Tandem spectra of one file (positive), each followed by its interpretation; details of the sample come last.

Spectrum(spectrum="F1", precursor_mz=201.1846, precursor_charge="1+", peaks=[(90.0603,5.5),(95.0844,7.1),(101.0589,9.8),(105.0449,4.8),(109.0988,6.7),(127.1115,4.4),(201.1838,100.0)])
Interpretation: Composition C12H25O2+; not identified further. (p = 0.92). Elutes at 372 s.
Peak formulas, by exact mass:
- m/z 95.0844 C7H11+
- m/z 101.0589 C5H9O2+
- m/z 127.1115 C8H15O+ (loss of C4H10O)
- m/z 201.1838 C12H25O2+ (precursor)
Candidates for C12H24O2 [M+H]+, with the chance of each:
- 1,4-bis(ethoxymethyl)cyclohexane, CCOCC1CCC(COCC)CC1, p=0.14
- 7,7-diethoxy-2-methylhept-2-ene, CCOC(CCCC=C(C)C)OCC, p=0.05
- not listed, p=0.81

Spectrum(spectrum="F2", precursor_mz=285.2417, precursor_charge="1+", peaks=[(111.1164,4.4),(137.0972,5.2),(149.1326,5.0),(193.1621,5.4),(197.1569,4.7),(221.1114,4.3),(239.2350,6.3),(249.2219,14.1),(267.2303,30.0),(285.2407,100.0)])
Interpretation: Composition C17H33O3+; not identified further. (p = 0.98). Elutes at 376 s.
Peak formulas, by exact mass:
- m/z 111.1164 C8H15+
- m/z 149.1326 C11H17+
- m/z 239.2350 C16H31O+ (loss of CH2O2)
- m/z 249.2219 C17H29O+ (loss of 2 H2O)
- m/z 267.2303 C17H31O2+ (loss of H2O)
- m/z 285.2407 C17H33O3+ (precursor)

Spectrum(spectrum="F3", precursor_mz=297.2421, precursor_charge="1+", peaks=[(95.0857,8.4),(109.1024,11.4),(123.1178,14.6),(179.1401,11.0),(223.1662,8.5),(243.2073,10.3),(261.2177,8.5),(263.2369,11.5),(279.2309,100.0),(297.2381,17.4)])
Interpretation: Composition C18H33O3+; not identified further. Likely class: Fatty Acyls. (p = 1.00). Elutes at 376 s.
Peak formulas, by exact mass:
- m/z 95.0857 C7H11+
- m/z 123.1178 C9H15+
- m/z 279.2309 C18H31O2+ (loss of H2O)

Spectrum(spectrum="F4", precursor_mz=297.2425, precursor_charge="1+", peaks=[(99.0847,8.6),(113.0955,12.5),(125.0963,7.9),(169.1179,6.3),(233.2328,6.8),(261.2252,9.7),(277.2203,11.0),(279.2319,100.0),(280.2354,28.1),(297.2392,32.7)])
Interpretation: Composition C18H33O3+; not identified further. (p = 0.99). Elutes at 380 s.
Peak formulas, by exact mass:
- m/z 113.0955 C7H13O+
- m/z 125.0963 C8H13O+
- m/z 279.2319 C18H31O2+ (loss of H2O)
- m/z 297.2392 C18H33O3+ (precursor)

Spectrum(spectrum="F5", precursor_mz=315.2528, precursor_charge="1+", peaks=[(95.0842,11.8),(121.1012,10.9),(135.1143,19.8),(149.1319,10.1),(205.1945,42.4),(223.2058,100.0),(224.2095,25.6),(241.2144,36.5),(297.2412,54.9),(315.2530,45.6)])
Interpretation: C18H35O4+; most likely C18H34O4 as [M+H]+. No structure assigned. Likely class: Glycerolipids. (p = 0.94). Elutes at 383 s.
Peak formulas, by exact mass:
- m/z 95.0842 C7H11+
- m/z 121.1012 C9H13+
- m/z 149.1319 C11H17+
- m/z 205.1945 C15H25+
- m/z 223.2058 C15H27O+ (loss of C3H8O3)
- m/z 241.2144 C15H29O2+ (loss of C3H6O2)
- m/z 297.2412 C18H33O3+ (loss of H2O)
- m/z 315.2530 C18H35O4+ (precursor)

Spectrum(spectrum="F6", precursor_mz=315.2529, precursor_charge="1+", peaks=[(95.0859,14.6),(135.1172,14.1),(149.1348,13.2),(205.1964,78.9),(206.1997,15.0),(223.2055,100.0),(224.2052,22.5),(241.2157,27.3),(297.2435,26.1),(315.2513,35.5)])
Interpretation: C18H35O4+; most likely C18H34O4 as [M+H]+. No structure assigned. Likely class: Glycerolipids. (p = 0.93). Elutes at 386 s.
Peak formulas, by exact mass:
- m/z 95.0859 C7H11+
- m/z 135.1172 C10H15+
- m/z 205.1964 C15H25+
- m/z 223.2055 C15H27O+ (loss of C3H8O3)
- m/z 241.2157 C15H29O2+ (loss of C3H6O2)
- m/z 297.2435 C18H33O3+ (loss of H2O)
- m/z 315.2513 C18H35O4+ (precursor)

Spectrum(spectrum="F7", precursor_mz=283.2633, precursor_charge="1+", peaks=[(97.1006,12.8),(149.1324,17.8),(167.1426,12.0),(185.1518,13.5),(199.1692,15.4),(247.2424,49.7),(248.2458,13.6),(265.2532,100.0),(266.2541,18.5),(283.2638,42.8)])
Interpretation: Composition C18H35O2+; not identified further. Likely class: Fatty Acyls. (p = 1.00). Elutes at 390 s.
Peak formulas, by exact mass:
- m/z 97.1006 C7H13+
- m/z 149.1324 C11H17+
- m/z 167.1426 C11H19O+
- m/z 185.1518 C11H21O2+ (loss of C7H14)
- m/z 199.1692 C12H23O2+ (loss of C6H12)
- m/z 247.2424 C18H31+ (loss of 2 H2O)
- m/z 265.2532 C18H33O+ (loss of H2O)
- m/z 283.2638 C18H35O2+ (precursor)

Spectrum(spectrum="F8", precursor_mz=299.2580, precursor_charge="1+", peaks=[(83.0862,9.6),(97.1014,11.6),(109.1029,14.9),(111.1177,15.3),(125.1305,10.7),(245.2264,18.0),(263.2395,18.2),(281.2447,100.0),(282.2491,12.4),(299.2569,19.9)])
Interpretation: Composition C18H35O3+; not identified further. (p = 1.00). Elutes at 390 s.
Peak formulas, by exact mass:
- m/z 83.0862 C6H11+
- m/z 97.1014 C7H13+
- m/z 111.1177 C8H15+
- m/z 245.2264 C18H29+ (loss of 3 H2O)
- m/z 281.2447 C18H33O2+ (loss of H2O)
- m/z 299.2569 C18H35O3+ (precursor)

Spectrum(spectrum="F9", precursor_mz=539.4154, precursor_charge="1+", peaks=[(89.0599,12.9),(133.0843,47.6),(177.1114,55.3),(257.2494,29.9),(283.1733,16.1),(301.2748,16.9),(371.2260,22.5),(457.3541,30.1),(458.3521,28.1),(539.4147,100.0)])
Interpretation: C28H59O9+; most likely C28H58O9 as [M+H]+. No structure assigned. Likely class: Organooxygen compounds. (p = 0.94). Elutes at 400 s.
Peak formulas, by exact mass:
- m/z 89.0599 C4H9O2+
- m/z 177.1114 C8H17O4+
- m/z 283.1733 C12H27O7+
- m/z 301.2748 C18H37O3+
- m/z 371.2260 C16H35O9+
- m/z 457.3541 C26H49O6+ (loss of C2H10O3)
- m/z 539.4147 C28H59O9+ (precursor)
Candidates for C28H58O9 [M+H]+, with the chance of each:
- Octaethylene glycol monododecyl ether, CCCCCCCCCCCCOCCOCCOCCOCCOCCOCCOCCOCCO, p=0.34
- not listed, p=0.66

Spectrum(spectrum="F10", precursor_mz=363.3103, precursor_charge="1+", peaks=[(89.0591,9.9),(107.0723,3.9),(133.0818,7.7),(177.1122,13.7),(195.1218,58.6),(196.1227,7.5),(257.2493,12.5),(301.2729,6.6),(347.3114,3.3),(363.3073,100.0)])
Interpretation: [M+H]+ of 3,6,9,12-Tetraoxatetracosan-1-ol (C20H42O5); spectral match. CCCCCCCCCCCCOCCOCCOCCOCCO Chain isomers are possible. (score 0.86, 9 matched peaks). Elutes at 403 s.
Peak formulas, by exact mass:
- m/z 195.1218 C8H19O5+
- m/z 301.2729 C18H37O3+ (loss of C2H6O2)
- m/z 363.3073 C20H43O5+ (precursor)

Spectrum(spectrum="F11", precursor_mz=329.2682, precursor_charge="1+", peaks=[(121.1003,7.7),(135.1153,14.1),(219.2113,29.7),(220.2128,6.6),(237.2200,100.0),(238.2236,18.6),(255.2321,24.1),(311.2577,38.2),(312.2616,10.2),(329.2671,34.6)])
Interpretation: Composition C19H37O4+; not identified further. (p = 1.00). Elutes at 404 s.
Peak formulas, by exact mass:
- m/z 121.1003 C9H13+
- m/z 135.1153 C10H15+
- m/z 219.2113 C16H27+
- m/z 237.2200 C16H29O+ (loss of C3H8O3)
- m/z 255.2321 C16H31O2+ (loss of C3H6O2)
- m/z 311.2577 C19H35O3+ (loss of H2O)
- m/z 329.2671 C19H37O4+ (precursor)

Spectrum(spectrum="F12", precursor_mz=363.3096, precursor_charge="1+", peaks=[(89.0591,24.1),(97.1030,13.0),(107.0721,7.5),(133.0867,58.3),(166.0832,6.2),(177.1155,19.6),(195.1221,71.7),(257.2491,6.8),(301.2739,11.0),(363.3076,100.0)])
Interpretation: Tentative: 3,6,9,12-Tetraoxatetracosan-1-ol (C20H42O5, [M+H]+), CCCCCCCCCCCCOCCOCCOCCOCCO, or a close isomer. Chain, branch and double-bond positions are not determined. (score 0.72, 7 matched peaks). Elutes at 404 s.
Peak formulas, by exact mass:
- m/z 195.1221 C8H19O5+
- m/z 257.2491 C16H33O2+
- m/z 301.2739 C18H37O3+ (loss of C2H6O2)
- m/z 363.3076 C20H43O5+ (precursor)

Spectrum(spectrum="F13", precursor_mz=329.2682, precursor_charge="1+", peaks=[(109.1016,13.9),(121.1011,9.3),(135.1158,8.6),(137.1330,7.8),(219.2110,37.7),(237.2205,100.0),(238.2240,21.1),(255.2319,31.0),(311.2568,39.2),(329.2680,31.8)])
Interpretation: Composition C19H37O4+; not identified further. (p = 1.00). Elutes at 405 s.
Peak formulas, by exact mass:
- m/z 109.1016 C8H13+
- m/z 121.1011 C9H13+
- m/z 135.1158 C10H15+
- m/z 137.1330 C10H17+
- m/z 219.2110 C16H27+
- m/z 237.2205 C16H29O+ (loss of C3H8O3)
- m/z 255.2319 C16H31O2+ (loss of C3H6O2)
- m/z 311.2568 C19H35O3+ (loss of H2O)
- m/z 329.2680 C19H37O4+ (precursor)

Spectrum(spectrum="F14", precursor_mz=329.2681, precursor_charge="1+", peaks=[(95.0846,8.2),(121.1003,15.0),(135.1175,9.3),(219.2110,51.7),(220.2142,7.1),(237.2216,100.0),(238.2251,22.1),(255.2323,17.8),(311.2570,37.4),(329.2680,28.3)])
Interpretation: Composition C19H37O4+; not identified further. (p = 1.00). Elutes at 407 s.
Peak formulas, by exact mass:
- m/z 95.0846 C7H11+
- m/z 121.1003 C9H13+
- m/z 135.1175 C10H15+
- m/z 219.2110 C16H27+
- m/z 237.2216 C16H29O+ (loss of C3H8O3)
- m/z 255.2323 C16H31O2+ (loss of C3H6O2)
- m/z 311.2570 C19H35O3+ (loss of H2O)
- m/z 329.2680 C19H37O4+ (precursor)

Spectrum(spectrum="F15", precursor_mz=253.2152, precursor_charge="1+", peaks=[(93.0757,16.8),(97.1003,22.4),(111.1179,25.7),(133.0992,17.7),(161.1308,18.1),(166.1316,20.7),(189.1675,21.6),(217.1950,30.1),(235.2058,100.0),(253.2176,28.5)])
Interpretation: Composition C16H29O2+; not identified further. Possibly formed in the source. (p = 0.99). Elutes at 410 s.
Peak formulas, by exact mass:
- m/z 97.1003 C7H13+
- m/z 111.1179 C8H15+
- m/z 217.1950 C16H25+ (loss of 2 H2O)
- m/z 235.2058 C16H27O+ (loss of H2O)
- m/z 253.2176 C16H29O2+ (precursor)

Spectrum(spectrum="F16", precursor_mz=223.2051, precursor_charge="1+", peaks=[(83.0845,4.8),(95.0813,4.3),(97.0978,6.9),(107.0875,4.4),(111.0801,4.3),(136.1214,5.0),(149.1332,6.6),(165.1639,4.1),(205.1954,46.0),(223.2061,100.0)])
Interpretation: C15H27O+; most likely C15H26O as [M+H]+. No structure assigned. (p = 0.95). Elutes at 414 s.
Peak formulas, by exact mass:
- m/z 83.0845 C6H11+
- m/z 111.0801 C7H11O+
- m/z 149.1332 C11H17+ (loss of C4H10O)
- m/z 165.1639 C12H21+ (loss of C3H6O)
- m/z 205.1954 C15H25+ (loss of H2O)
- m/z 223.2061 C15H27O+ (precursor)
Candidates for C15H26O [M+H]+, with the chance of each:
- Cedrol, CC1CCC2C(C)(C)C3CC12CCC3(C)O, p=0.19
- Caryolan-1-ol, CC12CCCC(O)(C1)C1CC(C)(C)C1CC2, p=0.07
- Guaiol(-), CC1CCC(C(C)(C)O)CC2=C1CCC2C, p=0.04
- 2,6,6,9-tetramethyltricyclo[5.4.0.02,9]undecan-11-ol, CC1(C)CCCC2(C)C3C(O)CC2(C)CC31, p=0.04
- 3,3,5,9-tetramethyltricyclo[6.3.0.01,5]undecan-2-ol, CC1CCC23C1CCC2(C)CC(C)(C)C3O, p=0.03
- not listed, p=0.63

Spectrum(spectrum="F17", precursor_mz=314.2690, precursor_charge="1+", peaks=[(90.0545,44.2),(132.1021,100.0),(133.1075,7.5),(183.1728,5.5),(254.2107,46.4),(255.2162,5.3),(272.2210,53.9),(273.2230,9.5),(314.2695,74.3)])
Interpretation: C18H36NO3+; most likely C18H35NO3 as [M+H]+. No structure assigned. Likely class: Carboxylic acids and derivatives. (p = 0.98). Elutes at 421 s.
Peak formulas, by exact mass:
- m/z 90.0545 C3H8NO2+
- m/z 132.1021 C6H14NO2+
- m/z 183.1728 C12H23O+
- m/z 254.2107 C15H28NO2+ (loss of C3H8O)
- m/z 272.2210 C15H30NO3+ (loss of C3H6)
- m/z 314.2695 C18H36NO3+ (precursor)
Candidates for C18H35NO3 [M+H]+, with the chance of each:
- propan-2-yl 2-[dodecanoyl(methyl)amino]acetate, CCCCCCCCCCCC(=O)N(C)CC(=O)OC(C)C, p=0.16
- not listed, p=0.84

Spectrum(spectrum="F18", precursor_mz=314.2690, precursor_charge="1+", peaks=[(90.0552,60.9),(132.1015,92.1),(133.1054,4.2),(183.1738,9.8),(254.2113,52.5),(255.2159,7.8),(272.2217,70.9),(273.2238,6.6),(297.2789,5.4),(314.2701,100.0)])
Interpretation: C18H36NO3+; most likely C18H35NO3 as [M+H]+. No structure assigned. Likely class: Carboxylic acids and derivatives. (p = 0.98). Elutes at 422 s.
Peak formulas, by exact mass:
- m/z 90.0552 C3H8NO2+
- m/z 132.1015 C6H14NO2+
- m/z 183.1738 C12H23O+
- m/z 254.2113 C15H28NO2+ (loss of C3H8O)
- m/z 272.2217 C15H30NO3+ (loss of C3H6)
- m/z 314.2701 C18H36NO3+ (precursor)
Candidates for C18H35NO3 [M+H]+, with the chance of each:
- propan-2-yl 2-[dodecanoyl(methyl)amino]acetate, CCCCCCCCCCCC(=O)N(C)CC(=O)OC(C)C, p=0.16
- not listed, p=0.84

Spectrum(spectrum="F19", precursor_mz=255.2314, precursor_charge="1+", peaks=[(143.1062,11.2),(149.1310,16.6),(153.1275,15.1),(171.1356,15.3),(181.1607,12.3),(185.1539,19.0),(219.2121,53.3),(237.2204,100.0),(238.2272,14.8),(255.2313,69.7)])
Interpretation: Composition C16H31O2+; not identified further. (p = 1.00). Elutes at 428 s.
Peak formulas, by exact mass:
- m/z 143.1062 C8H15O2+
- m/z 153.1275 C10H17O+
- m/z 185.1539 C11H21O2+ (loss of C5H10)
- m/z 219.2121 C16H27+ (loss of 2 H2O)
- m/z 237.2204 C16H29O+ (loss of H2O)
- m/z 255.2313 C16H31O2+ (precursor)

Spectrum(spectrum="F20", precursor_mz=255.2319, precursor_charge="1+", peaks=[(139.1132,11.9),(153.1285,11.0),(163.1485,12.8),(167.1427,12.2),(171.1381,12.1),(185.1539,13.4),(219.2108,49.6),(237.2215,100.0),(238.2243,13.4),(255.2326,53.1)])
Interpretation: C16H31O2+; most likely C16H30O2 as [M+H]+. No structure assigned. (p = 0.99). Elutes at 430 s.
Peak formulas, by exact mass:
- m/z 153.1285 C10H17O+
- m/z 167.1427 C11H19O+ (loss of C5H12O)
- m/z 171.1381 C10H19O2+ (loss of C6H12)
- m/z 185.1539 C11H21O2+ (loss of C5H10)
- m/z 219.2108 C16H27+ (loss of 2 H2O)
- m/z 237.2215 C16H29O+ (loss of H2O)
- m/z 255.2326 C16H31O2+ (precursor)

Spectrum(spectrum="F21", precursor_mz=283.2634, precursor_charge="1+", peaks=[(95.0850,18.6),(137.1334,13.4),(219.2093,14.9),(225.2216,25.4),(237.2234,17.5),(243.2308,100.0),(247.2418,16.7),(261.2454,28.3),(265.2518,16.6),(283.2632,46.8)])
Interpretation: Composition C18H35O2+; not identified further. (p = 0.99). Elutes at 435 s.
Peak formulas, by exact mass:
- m/z 95.0850 C7H11+
- m/z 137.1334 C10H17+
- m/z 219.2093 C16H27+ (loss of C2H8O2)
- m/z 225.2216 C15H29O+ (loss of C3H6O)
- m/z 243.2308 C15H31O2+ (loss of C3H4)
- m/z 247.2418 C18H31+ (loss of 2 H2O)
- m/z 265.2518 C18H33O+ (loss of H2O)
- m/z 283.2632 C18H35O2+ (precursor)

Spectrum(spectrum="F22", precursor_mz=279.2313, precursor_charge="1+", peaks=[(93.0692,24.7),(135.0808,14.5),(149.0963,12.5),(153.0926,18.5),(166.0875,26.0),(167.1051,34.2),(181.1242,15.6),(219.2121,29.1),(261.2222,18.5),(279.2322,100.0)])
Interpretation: Composition C18H31O2+; not identified further. (p = 1.00). Elutes at 436 s.
Peak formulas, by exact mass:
- m/z 93.0692 C7H9+
- m/z 135.0808 C9H11O+
- m/z 149.0963 C10H13O+
- m/z 167.1051 C10H15O2+
- m/z 219.2121 C16H27+ (loss of C2H4O2)
- m/z 261.2222 C18H29O+ (loss of H2O)
- m/z 279.2322 C18H31O2+ (precursor)

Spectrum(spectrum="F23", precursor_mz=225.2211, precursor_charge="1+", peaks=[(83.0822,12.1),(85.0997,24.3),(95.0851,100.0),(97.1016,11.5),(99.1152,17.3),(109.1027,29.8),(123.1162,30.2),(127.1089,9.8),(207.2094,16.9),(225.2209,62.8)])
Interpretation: Composition C15H29O+; not identified further. (p = 1.00). Elutes at 439 s.
Peak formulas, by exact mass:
- m/z 85.0997 C6H13+
- m/z 95.0851 C7H11+
- m/z 97.1016 C7H13+
- m/z 123.1162 C9H15+
- m/z 207.2094 C15H27+ (loss of H2O)
- m/z 225.2209 C15H29O+ (precursor)

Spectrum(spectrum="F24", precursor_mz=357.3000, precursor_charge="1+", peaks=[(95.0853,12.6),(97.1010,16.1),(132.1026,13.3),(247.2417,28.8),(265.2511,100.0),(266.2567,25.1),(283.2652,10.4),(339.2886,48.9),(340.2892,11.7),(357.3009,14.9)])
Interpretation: C21H41O4+; most likely C21H40O4 as [M+H]+. No structure assigned. (p = 0.95). Elutes at 439 s.
Peak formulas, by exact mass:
- m/z 95.0853 C7H11+
- m/z 97.1010 C7H13+
- m/z 247.2417 C18H31+
- m/z 265.2511 C18H33O+ (loss of C3H8O3)
- m/z 339.2886 C21H39O3+ (loss of H2O)
- m/z 357.3009 C21H41O4+ (precursor)

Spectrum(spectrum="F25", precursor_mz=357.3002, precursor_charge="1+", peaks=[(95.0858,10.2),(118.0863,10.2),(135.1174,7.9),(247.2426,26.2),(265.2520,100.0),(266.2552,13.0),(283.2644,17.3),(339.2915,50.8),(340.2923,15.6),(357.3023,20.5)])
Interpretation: C21H41O4+; most likely C21H40O4 as [M+H]+. No structure assigned. Likely class: Glycerolipids. (p = 0.97). Elutes at 443 s.
Peak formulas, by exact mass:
- m/z 95.0858 C7H11+
- m/z 135.1174 C10H15+
- m/z 247.2426 C18H31+
- m/z 265.2520 C18H33O+ (loss of C3H8O3)
- m/z 283.2644 C18H35O2+ (loss of C3H6O2)
- m/z 339.2915 C21H39O3+ (loss of H2O)
- m/z 357.3023 C21H41O4+ (precursor)

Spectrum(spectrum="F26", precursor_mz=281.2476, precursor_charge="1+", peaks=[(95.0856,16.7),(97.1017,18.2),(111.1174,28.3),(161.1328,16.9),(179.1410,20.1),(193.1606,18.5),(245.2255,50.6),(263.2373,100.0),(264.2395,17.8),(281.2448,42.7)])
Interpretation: Composition C18H33O2+; not identified further. (p = 1.00). Elutes at 444 s.
Peak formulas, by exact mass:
- m/z 95.0856 C7H11+
- m/z 97.1017 C7H13+
- m/z 111.1174 C8H15+
- m/z 245.2255 C18H29+ (loss of 2 H2O)
- m/z 263.2373 C18H31O+ (loss of H2O)
- m/z 281.2448 C18H33O2+ (precursor)

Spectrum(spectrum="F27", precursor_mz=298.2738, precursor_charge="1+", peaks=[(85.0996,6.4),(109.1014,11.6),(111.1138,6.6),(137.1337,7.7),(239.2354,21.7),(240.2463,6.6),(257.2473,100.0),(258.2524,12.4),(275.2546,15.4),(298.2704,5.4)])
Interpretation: Composition C18H36NO2+; not identified further. (p = 0.95). Elutes at 455 s.
Peak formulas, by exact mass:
- m/z 109.1014 C8H13+
- m/z 239.2354 C16H31O+ (loss of C2H5NO)
- m/z 257.2473 C16H33O2+ (loss of C2H3N)
- m/z 298.2704 C18H36NO2+ (precursor)

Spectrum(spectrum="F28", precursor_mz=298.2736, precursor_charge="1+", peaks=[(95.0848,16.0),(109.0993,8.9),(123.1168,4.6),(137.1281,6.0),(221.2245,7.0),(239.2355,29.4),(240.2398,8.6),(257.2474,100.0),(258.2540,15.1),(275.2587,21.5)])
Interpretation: Composition C18H36NO2+; not identified further. (p = 0.95). Elutes at 456 s.
Peak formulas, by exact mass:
- m/z 95.0848 C7H11+
- m/z 123.1168 C9H15+
- m/z 221.2245 C16H29+ (loss of C2H7NO2)
- m/z 239.2355 C16H31O+ (loss of C2H5NO)
- m/z 257.2474 C16H33O2+ (loss of C2H3N)

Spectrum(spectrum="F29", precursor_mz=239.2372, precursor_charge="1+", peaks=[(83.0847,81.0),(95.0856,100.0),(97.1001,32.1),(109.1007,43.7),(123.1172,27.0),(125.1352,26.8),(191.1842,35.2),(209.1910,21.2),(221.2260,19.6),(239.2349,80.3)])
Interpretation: Composition C16H31O+; not identified further. Possibly formed in the source. (p = 0.97) May be an in-source fragment of F27. Elutes at 457 s.
Peak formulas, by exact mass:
- m/z 83.0847 C6H11+
- m/z 95.0856 C7H11+
- m/z 97.1001 C7H13+
- m/z 109.1007 C8H13+
- m/z 123.1172 C9H15+
- m/z 209.1910 C14H25O+ (loss of C2H6)
- m/z 221.2260 C16H29+ (loss of H2O)
- m/z 239.2349 C16H31O+ (precursor)

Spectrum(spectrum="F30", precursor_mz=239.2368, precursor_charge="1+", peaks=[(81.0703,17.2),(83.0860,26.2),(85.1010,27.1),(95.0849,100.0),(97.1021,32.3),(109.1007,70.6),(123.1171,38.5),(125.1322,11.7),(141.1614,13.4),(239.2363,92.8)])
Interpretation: Composition C16H31O+; not identified further. Likely class: Fatty Acyls. Possibly formed in the source. (p = 1.00). Elutes at 458 s.
Peak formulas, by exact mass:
- m/z 81.0703 C6H9+
- m/z 83.0860 C6H11+
- m/z 85.1010 C6H13+
- m/z 95.0849 C7H11+
- m/z 97.1021 C7H13+
- m/z 109.1007 C8H13+
- m/z 123.1171 C9H15+
- m/z 125.1322 C9H17+
- m/z 239.2363 C16H31O+ (precursor)

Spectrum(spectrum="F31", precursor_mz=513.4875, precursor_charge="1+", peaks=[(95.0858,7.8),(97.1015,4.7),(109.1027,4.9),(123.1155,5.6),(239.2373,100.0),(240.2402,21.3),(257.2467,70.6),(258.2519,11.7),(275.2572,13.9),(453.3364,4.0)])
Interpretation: Composition C32H65O4+; not identified further. Likely class: Fatty Acyls. (p = 1.00). Elutes at 459 s.
Peak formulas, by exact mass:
- m/z 95.0858 C7H11+
- m/z 97.1015 C7H13+
- m/z 123.1155 C9H15+
- m/z 239.2373 C16H31O+
- m/z 257.2467 C16H33O2+
- m/z 275.2572 C16H35O3+

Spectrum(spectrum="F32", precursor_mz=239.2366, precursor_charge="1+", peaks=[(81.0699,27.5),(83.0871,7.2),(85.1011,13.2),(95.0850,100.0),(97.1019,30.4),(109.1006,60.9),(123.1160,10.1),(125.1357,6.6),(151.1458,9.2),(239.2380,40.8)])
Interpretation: Composition C16H31O+; not identified further. Likely class: Fatty Acyls. Possibly formed in the source. (p = 1.00). Elutes at 461 s.
Peak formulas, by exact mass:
- m/z 81.0699 C6H9+
- m/z 85.1011 C6H13+
- m/z 95.0850 C7H11+
- m/z 97.1019 C7H13+
- m/z 109.1006 C8H13+
- m/z 123.1160 C9H15+
- m/z 239.2380 C16H31O+ (precursor)

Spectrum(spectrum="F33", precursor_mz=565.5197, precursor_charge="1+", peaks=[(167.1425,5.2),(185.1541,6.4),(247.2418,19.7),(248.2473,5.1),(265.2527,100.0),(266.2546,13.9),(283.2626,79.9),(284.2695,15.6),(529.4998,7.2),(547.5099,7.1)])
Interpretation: Composition C36H69O4+; not identified further. Likely class: Fatty Acyls. (p = 1.00). Elutes at 468 s.
Peak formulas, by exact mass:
- m/z 167.1425 C11H19O+
- m/z 185.1541 C11H21O2+
- m/z 247.2418 C18H31+
- m/z 265.2527 C18H33O+
- m/z 283.2626 C18H35O2+
- m/z 529.4998 C36H65O2+ (loss of 2 H2O)
- m/z 547.5099 C36H67O3+ (loss of H2O)

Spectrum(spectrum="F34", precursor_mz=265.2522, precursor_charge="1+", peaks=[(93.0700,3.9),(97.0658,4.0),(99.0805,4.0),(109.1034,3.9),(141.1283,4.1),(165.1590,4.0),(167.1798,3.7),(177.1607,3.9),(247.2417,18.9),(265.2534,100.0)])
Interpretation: Composition C18H33O+; not identified further. (p = 1.00). Elutes at 469 s.
Peak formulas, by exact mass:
- m/z 93.0700 C7H9+
- m/z 97.0658 C6H9O+
- m/z 99.0805 C6H11O+
- m/z 141.1283 C9H17O+
- m/z 167.1798 C12H23+ (loss of C6H10O)
- m/z 247.2417 C18H31+ (loss of H2O)
- m/z 265.2534 C18H33O+ (precursor)

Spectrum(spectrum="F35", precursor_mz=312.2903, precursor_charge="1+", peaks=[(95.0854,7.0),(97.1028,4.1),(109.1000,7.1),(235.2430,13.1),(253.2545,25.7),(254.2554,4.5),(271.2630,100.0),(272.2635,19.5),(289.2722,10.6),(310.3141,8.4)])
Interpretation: Composition C19H38NO2+; not identified further. (p = 0.97). Elutes at 471 s.
Peak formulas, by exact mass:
- m/z 95.0854 C7H11+
- m/z 109.1000 C8H13+
- m/z 235.2430 C17H31+ (loss of C2H7NO2)
- m/z 271.2630 C17H35O2+ (loss of C2H3N)

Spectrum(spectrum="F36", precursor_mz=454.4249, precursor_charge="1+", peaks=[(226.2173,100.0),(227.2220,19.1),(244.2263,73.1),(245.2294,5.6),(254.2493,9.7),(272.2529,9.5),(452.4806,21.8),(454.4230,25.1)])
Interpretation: C28H56NO3+; most likely C28H55NO3 as [M+H]+. No structure assigned. Likely class: Fatty Acyls. (p = 0.98). Elutes at 549 s.
Peak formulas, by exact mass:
- m/z 226.2173 C14H28NO+
- m/z 244.2263 C14H30NO2+
- m/z 254.2493 C16H32NO+
- m/z 454.4230 C28H56NO3+ (precursor)
Candidates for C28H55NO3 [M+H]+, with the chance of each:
- CCCCCCCCCCCCCC(=O)OCCNC(=O)CCCCCCCCCCC (in silico), p=0.16
- N-dodecanoyl-N-(2-hydroxyethyl)tetradecanamide, CCCCCCCCCCCCCC(=O)N(CCO)C(=O)CCCCCCCCCCC, p=0.04
- not listed, p=0.80

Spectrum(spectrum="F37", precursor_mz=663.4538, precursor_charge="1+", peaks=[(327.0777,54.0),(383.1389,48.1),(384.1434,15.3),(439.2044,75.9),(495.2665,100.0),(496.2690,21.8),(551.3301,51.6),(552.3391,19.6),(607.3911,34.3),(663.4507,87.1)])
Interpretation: Formula C42H63O4P, ion [M+H]+. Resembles Tris(2,4-di-tert-butylphenyl)phosphate (CC(C)(C)c1ccc(OP(=O)(Oc2ccc(C(C)(C)C)cc2C(C)(C)C)Oc2ccc(C(C)(C)C)cc2C(C)(C)C)c(C(C)(C)C)c1) but not peak for peak; possibly an isomer. Elutes at 549 s.
Peak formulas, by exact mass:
- m/z 383.1389 C22H24O4P+
- m/z 439.2044 C26H32O4P+
- m/z 495.2665 C30H40O4P+
- m/z 551.3301 C34H48O4P+
- m/z 607.3911 C38H56O4P+ (loss of C4H8)
- m/z 663.4507 C42H64O4P+ (precursor)

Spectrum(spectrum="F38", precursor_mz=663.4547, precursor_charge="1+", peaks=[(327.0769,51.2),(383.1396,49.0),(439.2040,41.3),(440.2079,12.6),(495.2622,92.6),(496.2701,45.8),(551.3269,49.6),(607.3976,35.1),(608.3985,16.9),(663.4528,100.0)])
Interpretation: Composition C42H64O4P+; not identified further. Likely class: Organic phosphoric acids and derivatives. (p = 0.94). Elutes at 551 s.
Peak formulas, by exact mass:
- m/z 327.0769 C18H16O4P+
- m/z 383.1396 C22H24O4P+
- m/z 439.2040 C26H32O4P+
- m/z 495.2622 C30H40O4P+
- m/z 551.3269 C34H48O4P+
- m/z 663.4528 C42H64O4P+ (precursor)

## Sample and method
Source: Homo sapiens
Instrument: maXis
Preparation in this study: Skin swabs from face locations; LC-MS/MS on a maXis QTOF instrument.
Time: day 14, 0 hours after use
Treatment: Colgate facial cleanser
Material: facial skin swab
Title: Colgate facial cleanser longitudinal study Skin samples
